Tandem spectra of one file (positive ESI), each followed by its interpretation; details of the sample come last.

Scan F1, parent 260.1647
strong (>30%): 260.1648 [C16H22NO2+ precursor]
medium (5-30%): 96.0809 [C6H10N+ (loss of C10H12O2)]
weak (<5%): 84.0811 [C5H10N+ (loss of C11H12O2)] 105.0702 [C8H9+ (loss of C8H13NO2)] 116.0708 [C5H10NO2+ (loss of C11H12)] 125.0596 [C7H9O2+ (loss of C9H13N)] 149.0965 [C10H13O+ (loss of C6H9NO)] 162.0910 [C10H12NO+ (loss of C6H10O)] 177.0915 [C11H13O2+ (loss of C5H9N)] 179.0707 192.1423 197.0811 214.0520 214.1231 [C14H16NO+ (loss of C2H6O)] 225.0763 228.0661 242.1541 [C16H20NO+ (loss of H2O)] 243.0874
Interpretation: Composition C16H22NO2+; not identified further. It comes off at 174 s.

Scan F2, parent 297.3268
strong (>30%): 114.1279 [C7H16N+ (loss of C12H25N)] 252.2690 [C17H34N+ (loss of C2H7N)]
medium (5-30%): 297.3269 [C19H41N2+ precursor]
weak (<5%): 83.0858 86.0966 [C5H12N+] 93.0700 95.0858 97.1012 98.0967 107.0856 121.1014 123.0804 159.1167 219.1021 219.1381 233.1542 261.1489 279.1597
Interpretation: Ion C19H41N2+, likely [M+H]+ of C19H40N2; structure open. Likely class: Organonitrogen compounds. It comes off at 411 s.
Possible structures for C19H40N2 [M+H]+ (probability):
  CN(C)CCCCCNC1CCCCCCCCCCC1 (in silico) (0.13)
  other (0.87)

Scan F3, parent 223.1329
strong (>30%): 109.0648 [C7H9O+ (loss of C6H10O2)] 135.1168 [C10H15+ (loss of C3H4O3)] 163.1117 [C11H15O+ (loss of C2H4O2)] 205.1220 [C13H17O2+ (loss of H2O)] 223.1330 [C13H19O3+ precursor]
medium (5-30%): 81.0700 [C6H9+ (loss of C7H10O3)] 95.0491 [C6H7O+ (loss of C7H12O2)] 97.0648 [C6H9O+ (loss of C7H10O2)] 107.0856 [C8H11+ (loss of C5H8O3)] 119.0855 [C9H11+ (loss of C4H8O3)] 121.1011 123.0804 133.1010 [C10H13+ (loss of C3H6O3)] 135.0805 [C9H11O+ (loss of C4H8O2)] 145.1011 [C11H13+ (loss of C2H6O3)] 159.1168 177.1270 [C12H17O+ (loss of CH2O2)] 187.1117 [C13H15O+ (loss of 2 H2O)]
Interpretation: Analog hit: 2-(6-hydroxy-6-methyloctyl)-2H-furan-5-one | CCC(C)(O)CCCCCC1C=CC(=O)O1 | [M+H-H2O]+ | delta +13.9793 | +O -H2. Ion formula C13H19O3+. The formula is firmer than the structure. It comes off at 265 s.

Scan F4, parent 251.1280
strong (>30%): 83.0493 [C5H7O+ (loss of C9H12O3)] 123.0805 145.1013 [C11H13+ (loss of C3H6O4)] 159.1170 [C12H15+ (loss of C2H4O4)] 177.1275 [C12H17O+ (loss of C2H2O3)] 187.1117 [C13H15O+ (loss of CH2O2 + H2O)] 191.1069 [C12H15O2+ (loss of C2H4O2)] 205.1225 [C13H17O2+ (loss of CH2O2)] 233.1176 [C14H17O3+ (loss of H2O)] 233.1537 251.1279 [C14H19O4+ precursor]
medium (5-30%): 107.0856 [C8H11+ (loss of C6H8O4)] 119.0857 [C9H11+ (loss of C5H8O4)] 121.1012 133.1013 [C10H13+ (loss of C4H6O4)] 149.0962 [C10H13O+ (loss of C4H6O3)] 163.1118 [C11H15O+ (loss of C3H4O3)] 173.1324 [C13H17+ (loss of CH2O4)]
Interpretation: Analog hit: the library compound | CC(C(=O)O)=C1CCC2(C)CCC(=O)C(C)C2C1=O | [M+H]+ | delta -14.0157 | -CH2. Ion C14H19O4+, neutral C14H18O4. Treat the relationship as a lead only. It comes off at 414 s.

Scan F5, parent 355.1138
strong (>30%): 337.1032 [C15H17N2O7+ (loss of H2O)] 355.1138 [C15H19N2O8+ precursor]
medium (5-30%): 229.0972 [C13H13N2O2+ (loss of C2H6O6)] 247.1093 273.0869 [C14H13N2O4+ (loss of CH6O4)] 275.1022 [C14H15N2O4+ (loss of CH4O4)] 291.0968 [C14H15N2O5+ (loss of CH2O2 + H2O)] 293.1145 309.1083 [C14H17N2O6+ (loss of CH2O2)] 319.0933 [C15H15N2O6+ (loss of 2 H2O)]
weak (<5%): 87.0441 [C4H7O2+] 111.0442 [C6H7O2+] 175.0873 [C10H11N2O+ (loss of C5H8O7)] 257.0927 [C14H13N2O3+ (loss of CH6O5)] 309.1449 337.0622 337.1366 338.0935
Interpretation: Ion C15H19N2O8+, likely [M+H]+ of C15H18N2O8; structure open. It comes off at 63 s.
Possible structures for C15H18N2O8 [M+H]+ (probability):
  O=C(O)CCCC(NC=CC1=CC(C(=O)O)=NC(C(=O)O)C1)C(=O)O (in silico) (0.08)
  Nc1c(CC(=O)O)c(N)c(CC(=O)O)c(CC(=O)O)c1CCC(=O)O (0.04)
  Nc1c(CCC(=O)O)c(CC(=O)O)c(N)c(CC(=O)O)c1CC(=O)O (0.03)
  other (0.85)

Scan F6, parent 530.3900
strong (>30%): 89.0599 [C4H9O2+] 147.1017 [C7H15O3+]
medium (5-30%): 87.0442 [C4H7O2+] 117.0911 [C6H13O2+] 205.1437 [C10H21O4+]
weak (<5%): 81.0701 85.0651 99.0805 101.0599 101.0963 103.0754 [C5H11O2+] 107.0701 115.0753 123.0806 129.0911 [C7H13O2+] 131.1069 175.1334 263.1848
Interpretation: Ion C25H56NO10+, likely [M+NH4]+ of C25H52O10; structure open. Likely class: Organooxygen compounds. It comes off at 432 s.
Possible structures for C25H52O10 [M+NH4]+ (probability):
  CC(CO)OCC(C)OCC(C)OCC(C)OCC(C)OCC(C)OCC(C)OCCOCCO (in silico) (0.16)
  CC(O)COC(C)COC(C)COC(C)COC(C)COC(C)COC(C)COCCOCCO (in silico) (0.03)
  other (0.81)

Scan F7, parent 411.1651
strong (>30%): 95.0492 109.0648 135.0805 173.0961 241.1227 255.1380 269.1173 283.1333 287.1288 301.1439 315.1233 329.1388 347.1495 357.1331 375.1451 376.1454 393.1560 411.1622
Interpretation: Not annotated. It comes off at 306 s.

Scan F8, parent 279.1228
strong (>30%): 141.0547 [C7H9O3+ (loss of C8H10O2)] 145.1012 [C11H13+ (loss of C4H6O5)] 149.0600 [C9H9O2+ (loss of C6H10O3)] 159.1170 [C12H15+ (loss of C3H4O5)] 173.0963 [C12H13O+ (loss of C3H6O4)] 187.1120 [C13H15O+ (loss of C2H4O4)] 215.1069 [C14H15O2+ (loss of CH2O2 + H2O)] 219.0568 219.1375 233.1171 [C14H17O3+ (loss of CH2O2)] 233.1529 243.1019 [C15H15O3+ (loss of 2 H2O)] 261.1125 [C15H17O4+ (loss of H2O)] 261.1488 279.1234 [C15H19O5+ precursor]
medium (5-30%): 97.0648 [C6H9O+ (loss of C9H10O4)] 193.0495 [C10H9O4+ (loss of C5H10O)] 205.1221 [C13H17O2+ (loss of C2H2O3)]
Interpretation: Composition C15H19O5+; not identified further. It comes off at 388 s.

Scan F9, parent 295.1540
strong (>30%): 231.1381 [C15H19O2+ (loss of CH2O2 + H2O)] 277.1439 [C16H21O4+ (loss of H2O)] 295.1529 [C16H23O5+ precursor]
medium (5-30%): 107.0857 [C8H11+ (loss of C8H12O5)] 119.0856 [C9H11+ (loss of C7H12O5)] 123.0805 145.1013 [C11H13+ (loss of C5H10O5)] 159.1170 [C12H15+ (loss of C4H8O5)] 161.0963 [C11H13O+ (loss of C5H10O4)] 171.1168 [C13H15+ (loss of C3H8O5)] 175.1119 [C12H15O+ (loss of C4H8O4)] 189.0912 [C12H13O2+ (loss of C4H10O3)] 189.1274 [C13H17O+ (loss of C3H6O4)] 203.1069 [C13H15O2+ (loss of C3H8O3)] 217.1224 [C14H17O2+ (loss of C2H6O3)] 235.1324 [C14H19O3+ (loss of C2H4O2)] 249.1489 [C15H21O3+ (loss of CH2O2)] 259.1332 [C16H19O3+ (loss of 2 H2O)]
Interpretation: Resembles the [M+H]+ spectrum of parthenolide (C=C1C(=O)OC2C1CCC(C)=CCCC1(C)OC21, m/z 249.1485); the precursor differs by +CH2O2. Formula C16H22O5, [M+H]+. Treat the relationship as a lead only. It comes off at 355 s.

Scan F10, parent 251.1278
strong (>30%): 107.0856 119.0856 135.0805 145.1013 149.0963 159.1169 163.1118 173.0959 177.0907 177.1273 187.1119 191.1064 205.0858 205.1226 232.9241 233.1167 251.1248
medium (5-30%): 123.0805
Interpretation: Not annotated. It comes off at 34 s.

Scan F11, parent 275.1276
strong (>30%): 145.1011 [C11H13+ (loss of C5H6O4)] 159.1168 [C12H15+ (loss of C4H4O4)] 173.0961 [C12H13O+ (loss of C4H6O3)] 187.1117 [C13H15O+ (loss of C3H4O3)] 201.1276 [C14H17O+ (loss of C2H2O3)] 215.1071 [C14H15O2+ (loss of C2H4O2)] 229.1225 [C15H17O2+ (loss of CH2O2)] 229.1584 257.1176 [C16H17O3+ (loss of H2O)] 257.1536 275.1294 [C16H19O4+ precursor]
medium (5-30%): 157.1012 [C12H13+ (loss of C4H6O4)] 171.1169 [C13H15+ (loss of C3H4O4)] 173.1328 [C13H17+ (loss of C3H2O4)] 183.1171 [C14H15+ (loss of C2H4O4)] 201.0912 [C13H13O2+ (loss of C3H6O2)] 211.1121 [C15H15O+ (loss of CH2O2 + H2O)] 215.1423
Interpretation: Composition C16H19O4+; not identified further. It comes off at 32 s.

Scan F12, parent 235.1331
strong (>30%): 151.0756 [C9H11O2+ (loss of C5H8O)] 175.1120 [C12H15O+ (loss of C2H4O2)] 189.1276 [C13H17O+ (loss of CH2O2)] 217.1222 [C14H17O2+ (loss of H2O)] 235.1325 [C14H19O3+ precursor]
medium (5-30%): 105.0702 [C8H9+ (loss of C6H10O3)] 107.0857 [C8H11+ (loss of C6H8O3)] 119.0856 [C9H11+ (loss of C5H8O3)] 133.1013 [C10H13+ (loss of C4H6O3)] 145.1014 [C11H13+ (loss of C3H6O3)] 147.1170 [C11H15+ (loss of C3H4O3)] 161.0966 [C11H13O+ (loss of C3H6O2)] 161.1326 [C12H17+ (loss of C2H2O3)] 171.1171 [C13H15+ (loss of CH2O2 + H2O)] 189.0913 [C12H13O2+ (loss of C2H6O)] 207.1382 [C13H19O2+ (loss of CO)] 217.0865 217.1577
Interpretation: Level 3: related to the [M+H-H2O]+ ion of artemisinin, CC1CCC2C(C)C(=O)OC3OC4(C)CCC1C32OO4, with -CH2O (-30.0106 Da). Ion formula C14H19O3+. The link is tentative. It comes off at 417 s.

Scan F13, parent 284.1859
strong (>30%): 284.1863 [C15H26NO4+ precursor]
medium (5-30%): 226.1442 [C12H20NO3+ (loss of C3H6O)] 266.1015 266.1760 [C15H24NO3+ (loss of H2O)]
weak (<5%): 84.0810 [C5H10N+] 178.0861 192.0658 206.1548 [C13H20NO+ (loss of C2H6O3)] 216.1238 [C10H18NO4+ (loss of C5H8)] 220.0966 224.0921 224.1647 [C13H22NO2+ (loss of C2H4O2)] 238.1076 248.0921 248.1297 266.0666 266.1417 267.1341
Interpretation: Composition C15H26NO4+; not identified further. It comes off at 125 s.

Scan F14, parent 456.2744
strong (>30%): 258.1854 [C17H24NO+ (loss of C10H14O4)] 420.2537 [C27H34NO3+ (loss of 2 H2O)] 438.2640 [C27H36NO4+ (loss of H2O)] 456.2743 [C27H38NO5+ precursor]
medium (5-30%): 110.0965 [C7H12N+] 248.2009 [C16H26NO+] 257.1772 274.1802 [C17H24NO2+ (loss of C10H14O3)] 402.2429 [C27H32NO2+ (loss of 3 H2O)] 403.1770 421.1925
weak (<5%): 149.0964 163.0752 189.0909 288.1956 357.1697 375.1394 375.1835
Interpretation: Composition C27H38NO5+; not identified further. It comes off at 361 s.

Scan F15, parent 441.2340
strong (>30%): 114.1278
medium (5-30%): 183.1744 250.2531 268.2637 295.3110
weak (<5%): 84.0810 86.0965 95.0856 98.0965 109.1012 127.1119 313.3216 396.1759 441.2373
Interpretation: Not annotated. It comes off at 382 s.

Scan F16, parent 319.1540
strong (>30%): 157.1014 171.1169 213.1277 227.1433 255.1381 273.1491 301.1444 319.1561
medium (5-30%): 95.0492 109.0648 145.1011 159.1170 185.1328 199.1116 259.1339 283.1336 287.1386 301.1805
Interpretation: No annotation. It comes off at 341 s.

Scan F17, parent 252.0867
strong (>30%): 234.0762 [C12H12NO4+ (loss of H2O)] 252.0868 [C12H14NO5+ precursor]
medium (5-30%): 206.0449 [C10H8NO4+ (loss of C2H6O)] 234.1097
weak (<5%): 84.0809 110.0600 119.0854 122.0602 124.0759 164.1065 170.1170 192.1007 205.0367 206.0820 206.1167 210.1485 216.0643 234.1481
Interpretation: Composition C12H14NO5+; not identified further. It comes off at 264 s.

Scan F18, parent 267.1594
strong (>30%): 95.0857 [C7H11+ (loss of C8H12O4)] 107.0857 [C8H11+ (loss of C7H12O4)] 109.0648 [C7H9O+ (loss of C8H14O3)] 109.1013 [C8H13+ (loss of C7H10O4)] 119.0856 [C9H11+ (loss of C6H12O4)] 121.1013 123.0806 133.1012 [C10H13+ (loss of C5H10O4)] 161.0964 [C11H13O+ (loss of C4H10O3)] 161.1328 [C12H17+ (loss of C3H6O4)] 163.1117 [C11H15O+ (loss of C4H8O3)] 189.1277 [C13H17O+ (loss of C2H6O3)] 193.0861 [C11H13O3+ (loss of C4H10O)] 203.1435 [C14H19O+ (loss of CH2O2 + H2O)] 221.1532 [C14H21O2+ (loss of CH2O2)] 231.1383 [C15H19O2+ (loss of 2 H2O)] 249.1486 [C15H21O3+ (loss of H2O)] 267.1590 [C15H23O4+ precursor]
Interpretation: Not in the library, but it fragments like parthenolide (C=C1C(=O)OC2C1CCC(C)=CCCC1(C)OC21) offset by +18.0106 = +H2O. Ion formula C15H23O4+. Treat the relationship as a lead only. It comes off at 427 s.

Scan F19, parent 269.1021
strong (>30%): 177.0911 [C11H13O2+ (loss of C2H4O4)] 205.0861 [C12H13O3+ (loss of CH2O2 + H2O)] 223.0966 [C12H15O4+ (loss of CH2O2)] 269.1014 [C13H17O6+ precursor]
medium (5-30%): 83.0492 [C5H7O+ (loss of C8H10O5)] 111.0442 [C6H7O2+ (loss of C7H10O4)] 133.1012 [C10H13+ (loss of C3H4O6)] 135.0806 [C9H11O+ (loss of C4H6O5)] 137.0598 [C8H9O2+ (loss of C5H8O4)] 149.0962 [C10H13O+ (loss of C3H4O5)] 153.0911 [C9H13O2+ (loss of C4H4O4)] 159.0807 [C11H11O+ (loss of C2H6O5)] 161.0962 [C11H13O+ (loss of C2H4O5)] 163.0754 [C10H11O2+ (loss of C3H6O4)] 195.1015 [C11H15O3+ (loss of C2H2O3)] 233.0807 [C13H13O4+ (loss of 2 H2O)] 251.0871 252.1225
Interpretation: Ion C13H17O6+, likely [M+H]+ of C13H16O6; structure open. It comes off at 223 s.

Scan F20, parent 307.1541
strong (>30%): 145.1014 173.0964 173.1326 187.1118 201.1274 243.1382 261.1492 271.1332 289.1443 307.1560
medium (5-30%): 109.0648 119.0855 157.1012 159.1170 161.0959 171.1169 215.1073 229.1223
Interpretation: Unknown. It comes off at 344 s.

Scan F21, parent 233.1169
strong (>30%): 131.0856 [C10H11+ (loss of C4H6O3)] 145.1012 [C11H13+ (loss of C3H4O3)] 159.1169 [C12H15+ (loss of C2H2O3)] 173.0961 [C12H13O+ (loss of C2H4O2)] 173.1326 187.1118 [C13H15O+ (loss of CH2O2)] 187.1481 215.1065 [C14H15O2+ (loss of H2O)] 233.1170 [C14H17O3+ precursor]
medium (5-30%): 105.0699 [C8H9+ (loss of C6H8O3)] 119.0855 [C9H11+ (loss of C5H6O3)] 133.1013 [C10H13+ (loss of C4H4O3)] 159.0806 [C11H11O+ (loss of C3H6O2)] 177.0908 [C11H13O2+ (loss of C3H4O)] 187.0754 191.1059 [C12H15O2+ (loss of C2H2O)] 205.1216 [C13H17O2+ (loss of CO)] 215.1426
Interpretation: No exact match. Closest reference: artemisinin, CC1CCC2C(C)C(=O)OC3OC4(C)CCC1C32OO4 ([M+H-2H2O]+ 247.1329), shifted by -14.0157 (-CH2). That gives C14H17O3+. The formula is firmer than the structure. It comes off at 31 s.

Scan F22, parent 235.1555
strong (>30%): 105.0335 [C7H5O+ (loss of C5H14N4)] 175.1231 [C11H15N2+ (loss of CH4N2O)] 176.1071 [C11H14NO+ (loss of CH5N3)] 218.1291 [C12H16N3O+ (loss of NH3)] 235.1569 [C12H19N4O+ precursor]
medium (5-30%): 115.0866 [C5H11N2O+ (loss of C7H8N2)] 134.0602 [C8H8NO+ (loss of C4H11N3)]
weak (<5%): 95.0491 147.0804 161.0960 174.0916 175.0747 189.0887 193.1342 [C11H17N2O+ (loss of CH2N2)] 217.0617 217.1018 217.1354 218.0841
Interpretation: Composition C12H19N4O+; not identified further. Likely class: Benzene and substituted derivatives. It comes off at 203 s.

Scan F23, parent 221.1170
strong (>30%): 105.0700 [C8H9+ (loss of C5H8O3)] 119.0856 [C9H11+ (loss of C4H6O3)] 133.1012 [C10H13+ (loss of C3H4O3)] 147.0806 [C10H11O+ (loss of C3H6O2)] 147.1169 [C11H15+ (loss of C2H2O3)] 157.1013 [C12H13+ (loss of CH2O2 + H2O)] 161.0962 [C11H13O+ (loss of C2H4O2)] 161.1326 175.0755 [C11H11O2+ (loss of C2H6O)] 175.1119 [C12H15O+ (loss of CH2O2)] 203.1064 [C13H15O2+ (loss of H2O)] 221.1158 [C13H17O3+ precursor]
medium (5-30%): 107.0856 [C8H11+ (loss of C5H6O3)] 121.1012 161.0598 175.1483 179.1062 [C11H15O2+ (loss of C2H2O)] 203.0699
Interpretation: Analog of Terrecyclic Acid (C=C1C(=O)CC2C3CCC(C(=O)O)C12CC3(C)C); mass difference -28.0313, -C2H4. Formula C13H16O3, [M+H]+. The link is tentative. It comes off at 31 s.

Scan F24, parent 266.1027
strong (>30%): 248.0918 [C13H14NO4+ (loss of H2O)] 266.0999 [C13H16NO5+ precursor]
medium (5-30%): 138.1279 160.0757 [C10H10NO+ (loss of C3H6O4)] 164.1436 174.0914 [C11H12NO+ (loss of C2H4O4)] 176.1071 [C11H14NO+ (loss of C2H2O4)] 188.0704 [C11H10NO2+ (loss of C2H6O3)] 189.0783 202.0860 [C12H12NO2+ (loss of CH2O2 + H2O)] 204.1020 [C12H14NO2+ (loss of CH2O3)] 206.1158 220.0971 [C12H14NO3+ (loss of CH2O2)] 220.1314 230.0816 [C13H12NO3+ (loss of 2 H2O)] 248.1293 248.1638
weak (<5%): 182.1180 [C10H16NO2+ (loss of C3O3)]
Interpretation: Ion C13H16NO5+, likely [M+H]+ of C13H15NO5; structure open. It comes off at 117 s.

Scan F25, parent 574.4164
strong (>30%): 75.0444 [C3H7O2+] 99.0806 [C6H11O+] 113.0598 [C6H9O2+] 115.0756 [C6H11O2+] 117.0912 [C6H13O2+] 133.0861 [C6H13O3+] 173.1175 [C9H17O3+] 191.1280 [C9H19O4+]
medium (5-30%): 91.0392 [C3H7O3+] 95.0493 [C6H7O+] 97.0649 [C6H9O+] 101.0598 [C5H9O2+] 131.0705 [C6H11O3+] 175.1335 [C9H19O3+] 231.1598 [C12H23O4+] 249.1696 [C12H25O5+] 307.2120 [C15H31O6+] 557.3904 [C27H57O11+ (loss of NH3)]
Interpretation: Ion C27H60NO11+, likely [M+NH4]+ of C27H56O11; structure open. It comes off at 426 s.

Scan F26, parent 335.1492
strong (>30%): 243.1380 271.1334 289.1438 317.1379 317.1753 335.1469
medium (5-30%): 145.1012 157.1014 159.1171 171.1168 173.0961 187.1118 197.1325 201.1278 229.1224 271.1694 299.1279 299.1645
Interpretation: No confident match or formula. It comes off at 370 s.

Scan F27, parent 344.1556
strong (>30%): 85.0286 [C4H5O2+] 87.0442 [C4H7O2+] 97.0285 [C5H5O2+] 127.0390 [C6H7O3+]
medium (5-30%): 99.0442 [C5H7O2+] 109.0285 [C6H5O2+] 111.0442 [C6H7O2+] 115.0390 [C5H7O3+] 129.0547 [C6H9O3+] 133.0496 [C5H9O4+] 145.0497 [C6H9O4+ (loss of C6H17NO6)] 147.0654 [C6H11O4+ (loss of C6H15NO6)] 159.0656 [C7H11O4+ (loss of C5H15NO6)] 163.0605 [C6H11O5+ (loss of C6H15NO5)] 177.0759 [C7H13O5+ (loss of C5H13NO5)] 223.0603 241.0701 [C11H13O6+ (loss of CH13NO4)] 255.0864 [C12H15O6+ (loss of H11NO4)]
Interpretation: Ion C12H26NO10+, likely [M+NH4]+ of C12H22O10; structure open. Likely class: Organooxygen compounds. It comes off at 53 s.

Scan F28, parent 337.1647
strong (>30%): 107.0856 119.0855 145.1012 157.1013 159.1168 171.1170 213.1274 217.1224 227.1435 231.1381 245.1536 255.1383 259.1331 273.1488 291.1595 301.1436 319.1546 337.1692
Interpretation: Unassigned. It comes off at 389 s.

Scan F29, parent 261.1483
strong (>30%): 145.1012 [C11H13+ (loss of C5H8O3)] 159.1170 [C12H15+ (loss of C4H6O3)] 173.0963 [C12H13O+ (loss of C4H8O2)] 173.1325 [C13H17+ (loss of C3H4O3)] 187.1118 [C13H15O+ (loss of C3H6O2)] 201.0907 [C13H13O2+ (loss of C3H8O)] 201.1275 [C14H17O+ (loss of C2H4O2)] 215.1071 [C14H15O2+ (loss of C2H6O)] 215.1430 [C15H19O+ (loss of CH2O2)] 243.1020 243.1383 [C16H19O2+ (loss of H2O)] 261.1494 [C16H21O3+ precursor]
medium (5-30%): 131.0855 [C10H11+ (loss of C6H10O3)] 157.1012 [C12H13+ (loss of C4H8O3)] 159.0806 [C11H11O+ (loss of C5H10O2)] 171.1168 [C13H15+ (loss of C3H6O3)] 187.1482 [C14H19+ (loss of C2H2O3)] 197.1326 [C15H17+ (loss of CH2O2 + H2O)]
Interpretation: Composition C16H21O3+; not identified further. It comes off at 32 s.

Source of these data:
Source given for the study: environmental samples
Mass spectrometer: Q Exactive
Preparation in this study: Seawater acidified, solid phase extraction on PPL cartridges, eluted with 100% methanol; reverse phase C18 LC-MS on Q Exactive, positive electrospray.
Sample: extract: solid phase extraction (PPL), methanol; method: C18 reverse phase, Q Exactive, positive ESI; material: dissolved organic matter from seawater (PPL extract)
Study: Lab ETNP 2017 and 2018
Keywords: DOM, marine metabolomes
